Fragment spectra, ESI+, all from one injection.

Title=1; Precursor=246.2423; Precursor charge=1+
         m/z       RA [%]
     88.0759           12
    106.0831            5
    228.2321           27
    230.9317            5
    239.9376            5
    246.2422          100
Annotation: The ion is C14H32NO2+. Confidence 0.96. It comes off at 4.5 min.
Structure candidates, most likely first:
- 2-[decyl(2-hydroxyethyl)amino]ethanol, CCCCCCCCCCN(CCO)CCO as [M+H]+: 0.46
- Myristic acid, CCCCCCCCCCCCCC(=O)O as [M+NH4]+: 0.10
- not listed: 0.44
Peak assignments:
- 246.2422 C14H32NO2+ (precursor)
- 228.2321 C14H30NO+ (H2O lost)
- 88.0759 C4H10NO+

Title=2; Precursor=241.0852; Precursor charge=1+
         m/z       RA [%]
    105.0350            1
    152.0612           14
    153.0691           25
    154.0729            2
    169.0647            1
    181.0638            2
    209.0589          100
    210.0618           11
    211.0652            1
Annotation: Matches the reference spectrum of Methyl 2-benzoylbenzoate. Formula C15H12O3, ion [M+H]+, structure COC(=O)c1ccccc1C(=O)c1ccccc1. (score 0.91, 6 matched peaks). It comes off at 5.3 min.
Peak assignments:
- 209.0589 C14H9O2+ (CH4O lost)
- 181.0638 C13H9O+ (piece *c1ccccc1C(=O)c1ccccc1)
- 169.0647 C12H9O+ (C3H4O2 lost)
- 153.0691 C12H9+ (C3H4O3 lost)
- 152.0612 C12H8+•

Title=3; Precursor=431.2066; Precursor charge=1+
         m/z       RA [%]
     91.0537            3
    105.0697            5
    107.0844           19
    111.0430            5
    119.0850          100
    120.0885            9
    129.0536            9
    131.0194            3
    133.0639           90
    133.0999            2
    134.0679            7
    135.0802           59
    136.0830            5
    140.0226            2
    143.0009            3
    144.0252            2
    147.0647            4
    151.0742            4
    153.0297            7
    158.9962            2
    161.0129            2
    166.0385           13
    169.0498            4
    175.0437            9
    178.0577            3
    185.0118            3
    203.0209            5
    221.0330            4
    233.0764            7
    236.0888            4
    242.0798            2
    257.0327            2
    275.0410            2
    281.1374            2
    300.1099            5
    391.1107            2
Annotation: Likely formula C24H30O7 ([M+H]+, ion C24H31O7+). Confidence 0.85. It comes off at 5.7 min.
Peak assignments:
- 135.0802 C9H11O+
- 133.0639 C9H9O+
- 129.0536 C6H9O3+
- 119.0850 C9H11+
- 111.0430 C6H7O2+
- 107.0844 C8H11+
- 105.0697 C8H9+

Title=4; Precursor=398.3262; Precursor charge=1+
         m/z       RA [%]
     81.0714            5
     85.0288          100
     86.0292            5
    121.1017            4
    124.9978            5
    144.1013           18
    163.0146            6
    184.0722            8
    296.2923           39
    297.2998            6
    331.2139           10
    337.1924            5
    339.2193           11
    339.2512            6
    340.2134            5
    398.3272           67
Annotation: Lipid: CAR 16:1 (C23H43NO4, [M+H]+). It comes off at 6.4 min.
Peak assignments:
- 398.3272 C23H44NO4+ (precursor)
- 339.2512 C20H35O4+ (C3H9N lost)
- 296.2923 C19H38NO+
- 144.1013 C7H14NO2+
- 121.1017 C9H13+
- 85.0288 C4H5O2+

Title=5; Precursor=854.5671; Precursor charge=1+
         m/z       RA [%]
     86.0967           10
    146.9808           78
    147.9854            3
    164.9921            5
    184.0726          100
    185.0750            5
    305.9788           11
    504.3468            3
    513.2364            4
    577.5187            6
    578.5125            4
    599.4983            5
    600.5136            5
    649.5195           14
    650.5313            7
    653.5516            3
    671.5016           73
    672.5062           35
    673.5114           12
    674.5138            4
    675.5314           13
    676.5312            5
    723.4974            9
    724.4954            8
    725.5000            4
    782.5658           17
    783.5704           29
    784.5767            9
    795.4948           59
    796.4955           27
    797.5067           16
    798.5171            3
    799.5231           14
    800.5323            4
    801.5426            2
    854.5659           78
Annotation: The ion is C48H82NNaO8P+. Likely class: Glycerophospholipids. Confidence 0.97. It comes off at 8.5 min.
Peak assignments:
- 854.5659 C48H82NNaO8P+ (precursor)
- 797.5067 C45H75NaO8P+ (C3H7N lost)
- 795.4948 C45H73NaO8P+ (C3H9N lost)
- 164.9921 C2H7NaO5P+
- 146.9808 C2H5NaO4P+
- 86.0967 C5H12N+

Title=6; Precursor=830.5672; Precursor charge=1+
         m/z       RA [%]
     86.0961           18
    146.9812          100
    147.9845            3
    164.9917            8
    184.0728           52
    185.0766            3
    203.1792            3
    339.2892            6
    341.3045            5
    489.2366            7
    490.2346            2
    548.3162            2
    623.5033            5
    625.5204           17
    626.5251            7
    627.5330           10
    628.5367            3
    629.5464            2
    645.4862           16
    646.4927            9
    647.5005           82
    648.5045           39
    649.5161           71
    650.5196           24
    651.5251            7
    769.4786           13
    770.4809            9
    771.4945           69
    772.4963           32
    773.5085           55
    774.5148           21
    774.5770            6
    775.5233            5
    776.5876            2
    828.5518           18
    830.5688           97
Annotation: [M+Na]+ of PC 38:5, C46H82NO8P. Confidence 0.94. It comes off at 8.9 min.
Peak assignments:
- 830.5688 C46H82NNaO8P+ (precursor)
- 773.5085 C43H75NaO8P+ (C3H7N lost)
- 771.4945 C43H73NaO8P+ (C3H9N lost)
- 489.2366 C25H39NaO6P+
- 341.3045 C21H41O3+
- 339.2892 C21H39O3+
- 164.9917 C2H7NaO5P+
- 146.9812 C2H5NaO4P+
- 86.0961 C5H12N+

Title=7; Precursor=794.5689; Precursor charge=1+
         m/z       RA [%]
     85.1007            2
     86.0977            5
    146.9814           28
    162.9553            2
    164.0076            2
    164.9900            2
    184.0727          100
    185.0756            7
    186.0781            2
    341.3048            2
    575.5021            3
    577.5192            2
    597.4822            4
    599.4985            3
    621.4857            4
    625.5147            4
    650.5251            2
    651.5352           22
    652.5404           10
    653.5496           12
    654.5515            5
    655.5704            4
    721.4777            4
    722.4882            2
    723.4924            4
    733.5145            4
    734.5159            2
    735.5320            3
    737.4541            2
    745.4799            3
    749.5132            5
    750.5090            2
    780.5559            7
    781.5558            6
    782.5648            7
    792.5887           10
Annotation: The ion is C45H81NO8P+. Likely class: Glycerophospholipids. Confidence 0.93. It comes off at 9.3 min.
Peak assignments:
- 780.5559 C44H79NO8P+ (CH2 lost)
- 749.5132 C43H74O8P+ (C2H7N lost)
- 721.4777 C41H70O8P+ (C4H11N lost)
- 653.5496 C43H73O4+
- 651.5352 C43H71O4+

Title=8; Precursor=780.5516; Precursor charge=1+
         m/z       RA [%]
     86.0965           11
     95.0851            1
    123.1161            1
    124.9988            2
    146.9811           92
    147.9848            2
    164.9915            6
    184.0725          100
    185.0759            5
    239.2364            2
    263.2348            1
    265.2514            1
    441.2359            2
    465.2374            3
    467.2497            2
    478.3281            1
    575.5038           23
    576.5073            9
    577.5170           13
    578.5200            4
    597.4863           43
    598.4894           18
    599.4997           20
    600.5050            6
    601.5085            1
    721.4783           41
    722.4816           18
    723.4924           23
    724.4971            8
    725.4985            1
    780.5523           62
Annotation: The ion is C42H80NNaO8P+. Confidence 0.98. It comes off at 9.3 min.
Peak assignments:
- 780.5523 C42H80NNaO8P+ (precursor)
- 723.4924 C39H73NaO8P+ (C3H7N lost)
- 721.4783 C39H71NaO8P+ (C3H9N lost)
- 164.9915 C2H7NaO5P+
- 146.9811 C2H5NaO4P+
- 86.0965 C5H12N+

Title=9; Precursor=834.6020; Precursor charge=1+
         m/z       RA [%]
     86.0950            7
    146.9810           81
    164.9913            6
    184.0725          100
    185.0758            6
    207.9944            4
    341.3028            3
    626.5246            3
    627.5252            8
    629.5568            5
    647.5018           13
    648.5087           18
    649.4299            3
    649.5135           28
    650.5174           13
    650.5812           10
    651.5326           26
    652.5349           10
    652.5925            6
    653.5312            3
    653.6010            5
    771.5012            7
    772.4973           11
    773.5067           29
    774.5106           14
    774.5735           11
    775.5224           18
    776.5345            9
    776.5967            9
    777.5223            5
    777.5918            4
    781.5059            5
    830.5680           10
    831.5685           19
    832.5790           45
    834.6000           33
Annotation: [M+H]+ of PC 40:6, C48H84NO8P. Confidence 0.91. It comes off at 9.7 min.
Peak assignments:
- 834.6000 C48H85NO8P+ (precursor)
- 775.5224 C45H76O8P+ (C3H9N lost)
- 774.5735 C46H81NO6P+ (C2H4O2 lost)
- 648.5087 C39H71NO4P+
- 86.0950 C5H12N+

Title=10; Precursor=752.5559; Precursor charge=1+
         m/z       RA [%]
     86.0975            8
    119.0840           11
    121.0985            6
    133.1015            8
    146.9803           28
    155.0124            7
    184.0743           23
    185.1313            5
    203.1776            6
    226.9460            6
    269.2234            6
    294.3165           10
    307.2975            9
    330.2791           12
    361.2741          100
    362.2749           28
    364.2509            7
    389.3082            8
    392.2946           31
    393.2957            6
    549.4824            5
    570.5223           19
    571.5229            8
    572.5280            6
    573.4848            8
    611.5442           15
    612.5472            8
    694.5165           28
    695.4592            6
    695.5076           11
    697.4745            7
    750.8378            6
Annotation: The ion is C43H79NO7P+. Likely class: Glycerophospholipids. Confidence 0.96. It comes off at 10.3 min.
Peak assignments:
- 694.5165 C40H73NO6P+ (C3H6O lost)
- 612.5472 C37H75NO3P+
- 573.4848 C37H65O4+
- 570.5223 C38H68NO2+
- 549.4824 C35H65O4+
- 392.2946 C27H38NO+
- 361.2741 C23H37O3+
- 330.2791 C22H36NO+
- 307.2975 C21H39O+
- 294.3165 C20H40N+
- 203.1776 C15H23+
- 185.1313 C14H17+
- 133.1015 C10H13+

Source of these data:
Sample origin: Mus musculus
Mass spectrometer: impact
Preparation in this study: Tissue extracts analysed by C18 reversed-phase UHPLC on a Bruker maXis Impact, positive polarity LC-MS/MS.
Run details: treatment: Candida colonization; method: C18 RP-UHPLC positive maXis Impact; material: cervix
MassIVE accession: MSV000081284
